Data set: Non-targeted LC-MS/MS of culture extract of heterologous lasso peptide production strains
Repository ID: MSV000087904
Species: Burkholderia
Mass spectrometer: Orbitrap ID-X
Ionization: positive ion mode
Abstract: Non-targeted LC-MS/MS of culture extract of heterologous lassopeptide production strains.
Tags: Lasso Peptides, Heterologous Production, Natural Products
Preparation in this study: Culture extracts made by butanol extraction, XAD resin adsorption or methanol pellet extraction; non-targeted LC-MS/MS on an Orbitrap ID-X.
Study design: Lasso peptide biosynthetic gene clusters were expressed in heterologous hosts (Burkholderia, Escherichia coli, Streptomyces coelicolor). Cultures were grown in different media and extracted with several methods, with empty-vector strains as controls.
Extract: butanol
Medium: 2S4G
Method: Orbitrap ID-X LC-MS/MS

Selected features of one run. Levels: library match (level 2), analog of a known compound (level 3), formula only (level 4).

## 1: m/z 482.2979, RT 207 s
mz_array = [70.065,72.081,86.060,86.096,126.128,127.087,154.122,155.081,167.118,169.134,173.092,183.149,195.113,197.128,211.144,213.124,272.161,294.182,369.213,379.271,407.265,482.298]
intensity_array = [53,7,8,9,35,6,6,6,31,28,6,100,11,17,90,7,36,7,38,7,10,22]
annotation = ["C4H8N+","C4H10N+","C4H8NO+","C5H12N+","C8H16N+","C6H11N2O+","C9H16NO+","C7H11N2O2+","C9H15N2O+","C9H17N2O+","C7H13N2O3+","C10H19N2O+","C10H15N2O2+","C10H17N2O2+","C11H19N2O2+","C10H17N2O3+","C12H22N3O4+","C15H24N3O3+","C17H29N4O5+","C20H35N4O3+","C21H35N4O4+ (C2H5NO2 lost)","C23H40N5O6+ (precursor)"]
Result: Ion C23H40N5O6+, likely [M+H]+ of C23H39N5O6; structure open. Likely class: Polypeptides. (p = 1.00)

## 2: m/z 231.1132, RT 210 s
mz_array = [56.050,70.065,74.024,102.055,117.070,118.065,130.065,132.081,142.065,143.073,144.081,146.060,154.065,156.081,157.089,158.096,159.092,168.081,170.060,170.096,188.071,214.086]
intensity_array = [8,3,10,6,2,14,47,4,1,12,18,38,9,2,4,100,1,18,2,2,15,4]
annotation = ["C3H6N+","","C2H4NO2+","C4H8NO2+","C9H9+","C8H8N+","C9H8N+ indolylmethyl (quinolinium)","C9H10N+ (C4H5NO2 lost)","C10H8N+ (C3H7NO2 lost)","C10H9N+•","C10H10N+ (C3H5NO2 lost)","C9H8NO+ (C4H7NO lost)","C11H8N+ (C2H7NO2 lost)","C11H10N+ (C2H5NO2 lost)","","C11H12N+ (C2H3NO2 lost)","","C12H10N+ (CH5NO2 lost)","C11H8NO+ (C2H7NO lost)","C12H12N+ (CH3NO2 lost)","C11H10NO2+ (C2H5N lost)","C13H12NO2+ (NH3 lost)"]
Result: C13H14N2O2, seen as [M+H]+. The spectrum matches Tetrahydroharman-3-carboxylic acid, CC1NC(C(=O)O)Cc2c1[nH]c1ccccc21 (MSI level 2). Class: Alkaloids and derivatives / Harmala alkaloids.

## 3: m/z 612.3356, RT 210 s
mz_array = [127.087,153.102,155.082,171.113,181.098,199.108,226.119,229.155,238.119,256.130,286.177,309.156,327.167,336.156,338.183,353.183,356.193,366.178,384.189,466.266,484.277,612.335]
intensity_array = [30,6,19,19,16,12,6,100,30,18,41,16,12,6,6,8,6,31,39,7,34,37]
annotation = ["C6H11N2O+","C8H13N2O+","C7H11N2O2+","C8H15N2O2+","C9H13N2O2+","C9H15N2O3+","C10H16N3O3+","C11H21N2O3+","C11H16N3O3+","","","C14H21N4O4+","C14H23N4O5+","","C15H24N5O4+","C16H25N4O5+","C15H26N5O5+","C16H24N5O5+","C16H26N5O6+","C22H36N5O6+","C22H38N5O7+","C27H46N7O9+ (precursor)"]
Result: Ion C27H46N7O9+, likely [M+H]+ of C27H45N7O9; structure open. Likely class: Polypeptides. (p = 0.95)

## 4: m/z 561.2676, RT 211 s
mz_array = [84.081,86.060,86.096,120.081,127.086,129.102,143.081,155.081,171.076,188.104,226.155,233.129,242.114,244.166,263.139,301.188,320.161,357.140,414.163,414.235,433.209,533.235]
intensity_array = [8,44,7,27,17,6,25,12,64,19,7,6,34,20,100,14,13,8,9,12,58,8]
annotation = ["C5H10N+","C4H8NO+","C5H12N+","C8H10N+","C6H11N2O+","C6H13N2O+","C6H11N2O2+","C7H11N2O2+","C7H11N2O3+","C7H14N3O3+","C11H20N3O2+","C13H17N2O2+","C10H16N3O4+","C11H22N3O3+","C14H19N2O3+","C13H25N4O4+","C16H22N3O4+","C14H21N4O7+","C16H24N5O8+","C18H32N5O6+","C21H29N4O6+","C24H33N6O8+ (C2H4 lost)"]
Result: Ion C26H37N6O8+, likely [M+H]+ of C26H36N6O8; structure open. Likely class: Carboxylic acids and derivatives. (p = 0.97)

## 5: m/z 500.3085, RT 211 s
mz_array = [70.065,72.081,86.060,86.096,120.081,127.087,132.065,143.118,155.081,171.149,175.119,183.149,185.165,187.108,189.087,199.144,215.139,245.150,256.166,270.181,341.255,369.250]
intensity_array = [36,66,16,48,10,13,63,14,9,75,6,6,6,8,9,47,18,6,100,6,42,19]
annotation = ["C4H8N+","C4H10N+","C4H8NO+","C5H12N+","C8H10N+","C6H11N2O+","C5H10NO3+","C7H15N2O+","C7H11N2O2+","C9H19N2O+","C6H15N4O2+","C10H19N2O+","C10H21N2O+","C8H15N2O3+","C7H13N2O4+","C10H19N2O2+","C10H19N2O3+","C11H21N2O4+","C12H22N3O3+","C13H24N3O3+","C17H33N4O3+","C18H33N4O4+"]
Result: Ion C23H42N5O7+, likely [M+H]+ of C23H41N5O7; structure open. (p = 0.97)

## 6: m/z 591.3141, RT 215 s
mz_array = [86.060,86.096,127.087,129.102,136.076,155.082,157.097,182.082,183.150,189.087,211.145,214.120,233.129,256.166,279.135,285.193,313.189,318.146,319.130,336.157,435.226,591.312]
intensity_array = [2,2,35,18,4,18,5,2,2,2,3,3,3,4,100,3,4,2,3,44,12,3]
annotation = ["","","C6H11N2O+","C6H13N2O+","","C7H11N2O2+","C7H13N2O2+","","","","","","","","","","","","","","C23H33NO7+•","C28H43N6O8+ (precursor)"]
Result: Ion C28H43N6O8+, likely [M+H]+ of C28H42N6O8; structure open. Likely class: Polypeptides. (p = 0.99)

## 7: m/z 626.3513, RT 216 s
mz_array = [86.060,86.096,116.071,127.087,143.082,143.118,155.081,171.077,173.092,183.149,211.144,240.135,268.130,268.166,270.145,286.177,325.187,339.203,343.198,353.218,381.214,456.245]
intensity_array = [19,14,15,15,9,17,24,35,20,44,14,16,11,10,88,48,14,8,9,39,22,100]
annotation = ["C4H8NO+","C5H12N+","C5H10NO2+","C6H11N2O+","C6H11N2O2+","C7H15N2O+","C7H11N2O2+","C7H11N2O3+","C7H13N2O3+","C10H19N2O+","C11H19N2O2+","C11H18N3O3+","C12H18N3O4+","C13H22N3O3+","","","C15H25N4O4+","","C15H27N4O5+","","C18H29N4O5+","C20H34N5O7+"]
Result: Ion C28H48N7O9+, likely [M+H]+ of C28H47N7O9; structure open. Likely class: Polypeptides. (p = 0.98)

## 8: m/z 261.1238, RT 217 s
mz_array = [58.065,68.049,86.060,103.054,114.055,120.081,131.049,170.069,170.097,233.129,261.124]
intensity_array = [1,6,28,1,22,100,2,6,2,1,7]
annotation = ["","","","C8H7+","C5H8NO2+","C8H10N+","C9H7O+","","","C13H17N2O2+ (CO lost)","C14H17N2O3+ (precursor)"]
Result: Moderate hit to cyclo(Phe-4-Hyp), O=C1NC(Cc2ccccc2)C(=O)N2CC(O)CC12; C14H16N2O3 as [M+H]+. The formula is firmer than the structure. Alternative with the same formula: cyclo(-L-Phe-D-6-Hyp) (O=C1C(Cc2ccccc2)NC(=O)C2(O)CCCN12). Class: Organic acids and derivatives > Carboxylic acids and derivatives.

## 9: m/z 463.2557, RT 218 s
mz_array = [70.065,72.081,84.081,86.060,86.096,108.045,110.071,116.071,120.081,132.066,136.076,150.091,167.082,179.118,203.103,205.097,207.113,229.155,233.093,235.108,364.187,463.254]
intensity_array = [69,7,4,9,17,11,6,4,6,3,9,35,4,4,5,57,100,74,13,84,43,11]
annotation = ["C4H8N+","C4H10N+","","C4H8NO+","C5H12N+","C6H6NO+","C5H8N3+","C5H10NO2+","C8H10N+","","C8H10NO+","C9H12NO+","C8H11N2O2+","C10H15N2O+","C8H15N2O4+","C11H13N2O2+","C11H15N2O2+","C11H21N2O3+","C12H13N2O3+","C12H15N2O3+","C18H26N3O5+ (C5H9NO lost)","C23H35N4O6+ (precursor)"]
Result: Composition C23H35N4O6+; not identified further. (p = 0.94)

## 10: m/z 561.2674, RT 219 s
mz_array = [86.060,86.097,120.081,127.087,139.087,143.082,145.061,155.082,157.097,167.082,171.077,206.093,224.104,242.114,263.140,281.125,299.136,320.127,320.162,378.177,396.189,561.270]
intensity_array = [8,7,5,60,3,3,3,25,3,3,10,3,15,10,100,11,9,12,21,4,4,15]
annotation = ["C4H8NO+","C5H12N+","C8H10N+","C6H11N2O+","","","","C7H11N2O2+","","","C7H11N2O3+","","C10H14N3O3+","C10H16N3O4+","C14H19N2O3+","C12H17N4O4+","C12H19N4O5+","","C16H22N3O4+","C17H24N5O5+","","C26H37N6O8+ (precursor)"]
Result: Ion C26H37N6O8+, likely [M+H]+ of C26H36N6O8; structure open. Likely class: Polypeptides. (p = 1.00).
Chance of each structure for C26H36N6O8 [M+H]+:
  NCC(=O)N1CCCC1C(=O)NC(CO)C(=O)NCC(=O)N1CCCC1C(=O)NC(Cc1ccccc1)C(=O)O (in silico) (0.19)
  none of these (0.81)

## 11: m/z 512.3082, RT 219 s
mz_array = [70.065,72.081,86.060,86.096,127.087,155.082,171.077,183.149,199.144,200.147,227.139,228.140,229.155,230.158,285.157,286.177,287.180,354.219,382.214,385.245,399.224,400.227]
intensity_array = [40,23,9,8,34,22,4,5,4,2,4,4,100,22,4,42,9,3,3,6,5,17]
annotation = ["C4H8N+","C4H10N+","C4H8NO+","C5H12N+","C6H11N2O+","C7H11N2O2+","C7H11N2O3+","C10H19N2O+","","","","","C11H21N2O3+","","","C13H24N3O4+","","","","C18H33N4O5+","C18H31N4O6+",""]
Result: Ion C24H42N5O7+, likely [M+H]+ of C24H41N5O7; structure open. (p = 0.97)

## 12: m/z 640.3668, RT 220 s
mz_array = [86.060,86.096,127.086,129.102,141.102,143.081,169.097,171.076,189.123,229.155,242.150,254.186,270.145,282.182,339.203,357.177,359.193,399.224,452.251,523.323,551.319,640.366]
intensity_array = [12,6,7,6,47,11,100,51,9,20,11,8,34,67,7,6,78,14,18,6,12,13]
annotation = ["C4H8NO+","C5H12N+","C6H11N2O+","C6H13N2O+","C7H13N2O+","C6H11N2O2+","C8H13N2O2+","C7H11N2O3+","C8H17N2O3+","C11H21N2O3+","C11H20N3O3+","C13H24N3O2+","C12H20N3O4+","C14H24N3O3+","C16H27N4O4+","C15H25N4O6+","C15H27N4O6+","C18H31N4O6+","C21H34N5O6+","C25H43N6O6+","C26H43N6O7+ (C3H7NO2 lost)","C29H50N7O9+ (precursor)"]
Result: Ion C29H50N7O9+, likely [M+H]+ of C29H49N7O9; structure open. (p = 0.95)
